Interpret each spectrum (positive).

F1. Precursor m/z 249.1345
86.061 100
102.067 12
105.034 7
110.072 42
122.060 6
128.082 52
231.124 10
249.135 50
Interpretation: Ion formula probably C12H17N4O2+. Retention 2.4 min.
Peak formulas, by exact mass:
- 86.061: C4H8NO+
- 102.067: C3H8N3O+
- 105.034: C7H5O+
- 110.072: C5H8N3+
- 122.060: C7H8NO+
- 128.082: C5H10N3O+
- 231.124: C12H15N4O+ (loss of H2O)
- 249.135: C12H17N4O2+ (precursor)

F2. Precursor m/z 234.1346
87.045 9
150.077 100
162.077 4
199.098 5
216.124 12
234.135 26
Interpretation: C11H16N5O+; most likely C11H15N5O as [M+H]+. No structure assigned. Class: Imidazopyrimidines. Retention 2.4 min.
Peak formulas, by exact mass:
- 150.077: C6H8N5+ (loss of C5H8O)
- 199.098: C11H11N4+ (loss of H2O + NH3)
- 216.124: C11H14N5+ (loss of H2O)
- 234.135: C11H16N5O+ (precursor)
Candidates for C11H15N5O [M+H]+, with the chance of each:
- 2-methyl-4-[(9-methylpurin-6-yl)amino]but-2-en-1-ol, CC(=CCNc1ncnc2c1ncn2C)CO 30%
- 2-methyl-4-[(7-methylpurin-6-yl)amino]but-2-en-1-ol, CC(=CCNc1ncnc2ncn(C)c12)CO 4%
- CC(=CCNc1ncn(C)c2ncnc1-2)CO (in silico) 4%
- CC(=CCN(C)c1ncnc2nc[nH]c12)CO (in silico) 3%
- something else 59%

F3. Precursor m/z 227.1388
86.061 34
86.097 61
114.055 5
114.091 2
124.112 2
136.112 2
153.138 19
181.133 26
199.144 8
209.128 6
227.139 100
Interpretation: Composition C11H19N2O3+; not identified further. Class: Carboxylic acids and derivatives. Retention 2.9 min.
Peak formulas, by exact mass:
- 86.061: C4H8NO+
- 86.097: C5H12N+
- 114.055: C5H8NO2+
- 124.112: C8H14N+
- 153.138: C9H17N2+ (loss of C2H2O3)
- 181.133: C10H17N2O+ (loss of CH2O2)
- 199.144: C10H19N2O2+ (loss of CO)
- 209.128: C11H17N2O2+ (loss of H2O)
- 227.139: C11H19N2O3+ (precursor)

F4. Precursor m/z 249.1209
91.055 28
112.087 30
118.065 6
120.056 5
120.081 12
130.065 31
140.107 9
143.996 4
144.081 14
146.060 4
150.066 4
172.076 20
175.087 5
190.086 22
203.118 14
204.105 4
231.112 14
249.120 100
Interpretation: Composition C11H18N2NaO3+; not identified further. Another ion of the same compound would help confirm this. Retention 3.0 min.
Peak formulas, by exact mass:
- 91.055: C7H7+
- 118.065: C8H8N+
- 120.081: C8H10N+
- 130.065: C9H8N+
- 140.107: C8H14NO+
- 144.081: C10H10N+
- 146.060: C9H8NO+
- 172.076: C11H10NO+ (loss of H8NNaO2)
- 175.087: C10H11N2O+ (loss of CH7NaO2)
- 190.086: C11H12NO2+ (loss of H6NNaO)
- 249.120: C11H18N2NaO3+ (precursor)

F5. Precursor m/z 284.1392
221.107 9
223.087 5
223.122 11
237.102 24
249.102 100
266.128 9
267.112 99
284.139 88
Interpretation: C16H18N3O2+; most likely C16H17N3O2 as [M+H]+. No structure assigned. Retention 2.9 min.
Peak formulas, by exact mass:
- 221.107: C15H13N2+ (loss of CH5NO2)
- 223.087: C14H11N2O+ (loss of C2H7NO)
- 223.122: C15H15N2+ (loss of CH3NO2)
- 237.102: C15H13N2O+ (loss of CH5NO)
- 249.102: C16H13N2O+ (loss of H2O + NH3)
- 266.128: C16H16N3O+ (loss of H2O)
- 267.112: C16H15N2O2+ (loss of NH3)
- 284.139: C16H18N3O2+ (precursor)

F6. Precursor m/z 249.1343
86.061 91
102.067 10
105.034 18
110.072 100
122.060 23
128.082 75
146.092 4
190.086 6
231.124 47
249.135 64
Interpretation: Ion formula probably C12H17N4O2+. Retention 2.3 min.
Peak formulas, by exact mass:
- 86.061: C4H8NO+
- 102.067: C3H8N3O+
- 105.034: C7H5O+
- 110.072: C5H8N3+
- 122.060: C7H8NO+
- 128.082: C5H10N3O+
- 190.086: C11H12NO2+ (loss of CH5N3)
- 231.124: C12H15N4O+ (loss of H2O)
- 249.135: C12H17N4O2+ (precursor)

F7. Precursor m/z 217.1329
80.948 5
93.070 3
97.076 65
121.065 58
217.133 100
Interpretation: Composition C13H17N2O+; not identified further. Retention 2.6 min.
Peak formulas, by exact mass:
- 93.070: C7H9+
- 97.076: C5H9N2+
- 121.065: C8H9O+ (loss of C5H8N2)
- 217.133: C13H17N2O+ (precursor)

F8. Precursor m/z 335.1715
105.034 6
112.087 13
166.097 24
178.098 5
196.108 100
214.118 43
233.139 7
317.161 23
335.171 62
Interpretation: Ion formula probably C16H23N4O4+. Retention 2.3 min.
Peak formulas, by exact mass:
- 105.034: C7H5O+
- 112.087: C5H10N3+
- 166.097: C8H12N3O+
- 178.098: C9H12N3O+
- 196.108: C9H14N3O2+
- 214.118: C9H16N3O3+
- 233.139: C12H17N4O+
- 317.161: C16H21N4O3+ (loss of H2O)
- 335.171: C16H23N4O4+ (precursor)

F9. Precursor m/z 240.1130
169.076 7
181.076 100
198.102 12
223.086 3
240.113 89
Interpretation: C14H14N3O+; most likely C14H13N3O as [M+H]+. No structure assigned. Retention 2.9 min.
Peak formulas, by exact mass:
- 169.076: C11H9N2+ (loss of C3H5NO)
- 181.076: C12H9N2+ (loss of C2H5NO)
- 198.102: C12H12N3+ (loss of C2H2O)
- 240.113: C14H14N3O+ (precursor)
Candidates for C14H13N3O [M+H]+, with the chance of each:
- CC(=O)NCc1nccc2c1[nH]c1ccccc12 (in silico) 10%
- N-(4-quinoxalin-6-ylbut-3-ynyl)acetamide, CC(=O)NCCC#Cc1ccc2nccnc2c1 5%
- N-(4-quinoxalin-2-ylbut-3-ynyl)acetamide, CC(=O)NCCC#Cc1cnc2ccccc2n1 4%
- something else 81%

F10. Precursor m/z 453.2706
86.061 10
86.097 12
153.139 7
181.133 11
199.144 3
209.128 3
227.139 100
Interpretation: Composition C22H37N4O6+; not identified further. Class: Carboxylic acids and derivatives. Retention 3.0 min.
Peak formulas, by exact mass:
- 86.061: C4H8NO+
- 86.097: C5H12N+
- 153.139: C9H17N2+
- 181.133: C10H17N2O+
- 227.139: C11H19N2O3+

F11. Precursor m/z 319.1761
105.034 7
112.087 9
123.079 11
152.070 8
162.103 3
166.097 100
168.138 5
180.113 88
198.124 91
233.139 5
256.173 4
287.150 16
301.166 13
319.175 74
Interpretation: Ion formula probably C16H23N4O3+. Retention 3.1 min.
Peak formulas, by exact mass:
- 105.034: C7H5O+
- 112.087: C5H10N3+
- 123.079: C6H9N3+•
- 152.070: C8H10NO2+
- 166.097: C8H12N3O+
- 168.138: C10H18NO+
- 180.113: C9H14N3O+
- 198.124: C9H16N3O2+
- 233.139: C12H17N4O+ (loss of C4H6O2)
- 287.150: C15H19N4O2+ (loss of CH4O)
- 301.166: C16H21N4O2+ (loss of H2O)
- 319.175: C16H23N4O3+ (precursor)

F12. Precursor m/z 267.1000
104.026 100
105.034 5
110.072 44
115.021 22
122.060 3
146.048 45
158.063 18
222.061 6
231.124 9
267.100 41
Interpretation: Unknown. Retention 3.2 min.

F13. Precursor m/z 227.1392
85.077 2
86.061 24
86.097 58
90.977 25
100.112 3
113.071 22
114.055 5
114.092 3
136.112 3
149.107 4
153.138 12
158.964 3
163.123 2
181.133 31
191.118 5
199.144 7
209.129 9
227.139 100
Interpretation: C11H19N2O3+; most likely C11H18N2O3 as [M+H]+. No structure assigned. Class: Carboxylic acids and derivatives. Retention 2.7 min.
Peak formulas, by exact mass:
- 86.061: C4H8NO+
- 86.097: C5H12N+
- 100.112: C6H14N+
- 113.071: C5H9N2O+
- 114.055: C5H8NO2+
- 114.092: C6H12NO+
- 136.112: C9H14N+ (loss of C2H5NO3)
- 149.107: C9H13N2+ (loss of C2H6O3)
- 153.138: C9H17N2+ (loss of C2H2O3)
- 181.133: C10H17N2O+ (loss of CH2O2)
- 191.118: C11H15N2O+ (loss of 2 H2O)
- 199.144: C10H19N2O2+ (loss of CO)
- 209.129: C11H17N2O2+ (loss of H2O)
- 227.139: C11H19N2O3+ (precursor)
Candidates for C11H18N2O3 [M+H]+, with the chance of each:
- CC(C)CC1NC(=O)C2C(O)CCN2C1=O 27%
- cyclo(L-Leu-L-4-Hyp), CC(C)CC1NC(=O)C2CC(O)CN2C1=O 12%
- cyclo(2-Hydroxy-Pro-Leu), CC(C)CC1NC(=O)C2(O)CCCN2C1=O 9%
- CCC(C)C1NC(=O)C2C(O)CCN2C1=O 6%
- CC(C)CC1N=C(O)C2CCC(O)N2C1=O 6%
- something else 40%

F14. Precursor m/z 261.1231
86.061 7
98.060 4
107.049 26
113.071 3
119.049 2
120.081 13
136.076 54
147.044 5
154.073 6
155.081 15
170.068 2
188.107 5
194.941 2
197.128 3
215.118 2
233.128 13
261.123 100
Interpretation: Tentative: cyclo(tyrosyl-prolyl) (C14H16N2O3, [M+H]+), O=C1C(Cc2ccc(O)cc2)N=C(O)C2CCCN12, or a close isomer. Belongs to Organic acids and derivatives > Carboxylic acids and derivatives. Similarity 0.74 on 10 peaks. Retention 2.7 min.
Peak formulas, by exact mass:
- 98.060: C5H8NO+
- 107.049: C7H7O+
- 113.071: C5H9N2O+
- 119.049: C8H7O+
- 136.076: C8H10NO+
- 147.044: C9H7O2+
- 154.073: C7H10N2O2+•
- 155.081: C7H11N2O2+
- 188.107: C12H14NO+ (loss of C2H3NO2)
- 233.128: C13H17N2O2+ (loss of CO)
- 261.123: C14H17N2O3+ (precursor)

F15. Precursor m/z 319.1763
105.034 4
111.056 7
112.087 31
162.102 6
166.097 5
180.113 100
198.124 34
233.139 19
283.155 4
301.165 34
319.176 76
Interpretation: Formula C16H22N4O3 ([M+H]+), rings plus double bonds: 8. No structure assigned. Retention 2.9 min.
Peak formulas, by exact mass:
- 105.034: C7H5O+
- 111.056: C5H7N2O+
- 112.087: C5H10N3+
- 162.102: C9H12N3+
- 166.097: C8H12N3O+
- 180.113: C9H14N3O+
- 198.124: C9H16N3O2+
- 233.139: C12H17N4O+ (loss of C4H6O2)
- 301.165: C16H21N4O2+ (loss of H2O)
- 319.176: C16H23N4O3+ (precursor)

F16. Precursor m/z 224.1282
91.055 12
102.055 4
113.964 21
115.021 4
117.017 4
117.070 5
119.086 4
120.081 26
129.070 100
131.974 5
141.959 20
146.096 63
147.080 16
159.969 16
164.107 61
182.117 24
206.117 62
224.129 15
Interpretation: Composition C12H18NO3+; not identified further. Retention 3.2 min.
Peak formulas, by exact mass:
- 91.055: C7H7+
- 102.055: C4H8NO2+
- 117.070: C9H9+
- 119.086: C9H11+
- 120.081: C8H10N+
- 129.070: C10H9+ (loss of C2H9NO3)
- 146.096: C10H12N+ (loss of C2H6O3)
- 147.080: C10H11O+ (loss of C2H7NO2)
- 164.107: C10H14NO+ (loss of C2H4O2)
- 182.117: C10H16NO2+ (loss of C2H2O)
- 206.117: C12H16NO2+ (loss of H2O)
- 224.129: C12H18NO3+ (precursor)

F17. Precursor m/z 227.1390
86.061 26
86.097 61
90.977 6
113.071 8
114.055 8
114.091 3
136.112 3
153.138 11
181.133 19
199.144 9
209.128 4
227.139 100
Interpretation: Composition C11H19N2O3+; not identified further. Class: Carboxylic acids and derivatives. Retention 2.8 min.
Peak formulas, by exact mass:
- 86.061: C4H8NO+
- 86.097: C5H12N+
- 113.071: C5H9N2O+
- 114.055: C5H8NO2+
- 114.091: C6H12NO+
- 136.112: C9H14N+ (loss of C2H5NO3)
- 153.138: C9H17N2+ (loss of C2H2O3)
- 181.133: C10H17N2O+ (loss of CH2O2)
- 199.144: C10H19N2O2+ (loss of CO)
- 209.128: C11H17N2O2+ (loss of H2O)
- 227.139: C11H19N2O3+ (precursor)

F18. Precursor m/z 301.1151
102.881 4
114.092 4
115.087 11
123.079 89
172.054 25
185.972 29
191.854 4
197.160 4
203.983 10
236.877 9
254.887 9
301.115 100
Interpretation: Not annotated. Retention 2.3 min.

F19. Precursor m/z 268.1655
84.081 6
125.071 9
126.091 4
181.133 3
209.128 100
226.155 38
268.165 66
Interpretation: Composition C13H22N3O3+; not identified further. Class: Carboxylic acids and derivatives. Retention 2.3 min.
Peak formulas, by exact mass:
- 84.081: C5H10N+
- 125.071: C6H9N2O+
- 126.091: C7H12NO+
- 209.128: C11H17N2O2+ (loss of C2H5NO)
- 226.155: C11H20N3O2+ (loss of C2H2O)
- 268.165: C13H22N3O3+ (precursor)

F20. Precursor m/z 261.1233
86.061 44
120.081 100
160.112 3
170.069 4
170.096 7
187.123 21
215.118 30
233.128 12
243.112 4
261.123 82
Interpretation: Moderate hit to cyclo(-L-Phe-D-6-Hyp), O=C1C(Cc2ccccc2)NC(=O)C2(O)CCCN12; C14H16N2O3 as [M+H]+. The formula is firmer than the structure. Belongs to Carboxylic acids and derivatives. Retention 3.1 min.
Peak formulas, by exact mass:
- 86.061: C4H8NO+
- 120.081: C8H10N+
- 160.112: C11H14N+
- 170.096: C12H12N+ (loss of C2H5NO3)
- 187.123: C12H15N2+ (loss of C2H2O3)
- 215.118: C13H15N2O+ (loss of CH2O2)
- 261.123: C14H17N2O3+ (precursor)

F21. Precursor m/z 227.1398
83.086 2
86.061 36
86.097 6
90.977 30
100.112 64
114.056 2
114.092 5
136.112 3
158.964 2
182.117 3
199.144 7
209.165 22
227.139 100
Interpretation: C11H19N2O3+; most likely C11H18N2O3 as [M+H]+. No structure assigned. Class: Carboxylic acids and derivatives. Retention 2.5 min.
Peak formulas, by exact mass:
- 86.061: C4H8NO+
- 86.097: C5H12N+
- 100.112: C6H14N+
- 114.092: C6H12NO+
- 136.112: C9H14N+ (loss of C2H5NO3)
- 182.117: C10H16NO2+ (loss of CH3NO)
- 199.144: C10H19N2O2+ (loss of CO)
- 227.139: C11H19N2O3+ (precursor)

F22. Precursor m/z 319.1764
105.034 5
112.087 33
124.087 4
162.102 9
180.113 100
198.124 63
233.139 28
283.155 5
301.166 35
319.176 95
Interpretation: Level 4: C16H22N4O3 | [M+H]+. Retention 2.7 min.
Peak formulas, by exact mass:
- 105.034: C7H5O+
- 112.087: C5H10N3+
- 124.087: C6H10N3+
- 162.102: C9H12N3+
- 180.113: C9H14N3O+
- 198.124: C9H16N3O2+
- 233.139: C12H17N4O+ (loss of C4H6O2)
- 283.155: C16H19N4O+ (loss of 2 H2O)
- 301.166: C16H21N4O2+ (loss of H2O)
- 319.176: C16H23N4O3+ (precursor)

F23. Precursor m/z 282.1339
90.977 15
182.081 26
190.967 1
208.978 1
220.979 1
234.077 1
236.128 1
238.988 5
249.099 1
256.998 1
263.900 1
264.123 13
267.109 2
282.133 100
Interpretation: No confident match or formula. Retention 2.6 min.

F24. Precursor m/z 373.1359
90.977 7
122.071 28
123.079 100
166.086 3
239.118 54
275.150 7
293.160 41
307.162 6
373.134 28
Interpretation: No confident match or formula. Retention 3.0 min.

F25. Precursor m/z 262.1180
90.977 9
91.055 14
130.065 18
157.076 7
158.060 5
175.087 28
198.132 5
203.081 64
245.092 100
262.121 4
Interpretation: Composition C13H16N3O3+; not identified further. Retention 2.3 min.
Peak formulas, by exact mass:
- 91.055: C7H7+
- 130.065: C9H8N+
- 157.076: C10H9N2+
- 158.060: C10H8NO+
- 175.087: C10H11N2O+ (loss of C3H5NO2)
- 203.081: C11H11N2O2+ (loss of C2H5NO)
- 245.092: C13H13N2O3+ (loss of NH3)
- 262.121: C13H16N3O3+ (precursor)

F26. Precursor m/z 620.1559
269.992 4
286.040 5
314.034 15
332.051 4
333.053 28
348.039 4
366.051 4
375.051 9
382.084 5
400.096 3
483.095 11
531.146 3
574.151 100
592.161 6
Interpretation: No confident match or formula. Retention 3.1 min.

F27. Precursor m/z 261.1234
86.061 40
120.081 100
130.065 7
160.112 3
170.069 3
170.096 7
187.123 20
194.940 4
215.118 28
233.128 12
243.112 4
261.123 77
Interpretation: Formula C14H16N2O3, ion [M+H]+. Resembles cyclo(-L-Phe-D-6-Hyp) (O=C1C(Cc2ccccc2)NC(=O)C2(O)CCCN12) but not peak for peak; possibly an isomer. Compound class: Organic acids and derivatives > Carboxylic acids and derivatives. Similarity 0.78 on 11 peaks. Retention 3.0 min.
Peak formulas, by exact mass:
- 86.061: C4H8NO+
- 120.081: C8H10N+
- 130.065: C9H8N+
- 160.112: C11H14N+
- 170.096: C12H12N+ (loss of C2H5NO3)
- 187.123: C12H15N2+ (loss of C2H2O3)
- 215.118: C13H15N2O+ (loss of CH2O2)
- 261.123: C14H17N2O3+ (precursor)

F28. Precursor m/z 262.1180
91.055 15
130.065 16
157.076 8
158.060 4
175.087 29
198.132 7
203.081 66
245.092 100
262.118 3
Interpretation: Composition C13H16N3O3+; not identified further. Retention 2.5 min.
Peak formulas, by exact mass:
- 91.055: C7H7+
- 130.065: C9H8N+
- 157.076: C10H9N2+
- 175.087: C10H11N2O+ (loss of C3H5NO2)
- 203.081: C11H11N2O2+ (loss of C2H5NO)
- 245.092: C13H13N2O3+ (loss of NH3)
- 262.118: C13H16N3O3+ (precursor)

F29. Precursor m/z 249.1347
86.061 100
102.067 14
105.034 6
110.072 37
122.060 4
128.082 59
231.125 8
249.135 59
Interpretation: Ion formula probably C12H17N4O2+. Retention 2.5 min.
Peak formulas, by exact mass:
- 86.061: C4H8NO+
- 102.067: C3H8N3O+
- 105.034: C7H5O+
- 110.072: C5H8N3+
- 128.082: C5H10N3O+
- 231.125: C12H15N4O+ (loss of H2O)
- 249.135: C12H17N4O2+ (precursor)

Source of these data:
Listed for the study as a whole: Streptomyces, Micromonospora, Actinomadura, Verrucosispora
Mass spectrometer: Q Exactive
Time: 7 days
Method: Q Exactive, C18, positive mode
Extract: ethyl acetate
Material: bacterial culture crude extract
Strain: PTE-061
Medium: medium A1
Title: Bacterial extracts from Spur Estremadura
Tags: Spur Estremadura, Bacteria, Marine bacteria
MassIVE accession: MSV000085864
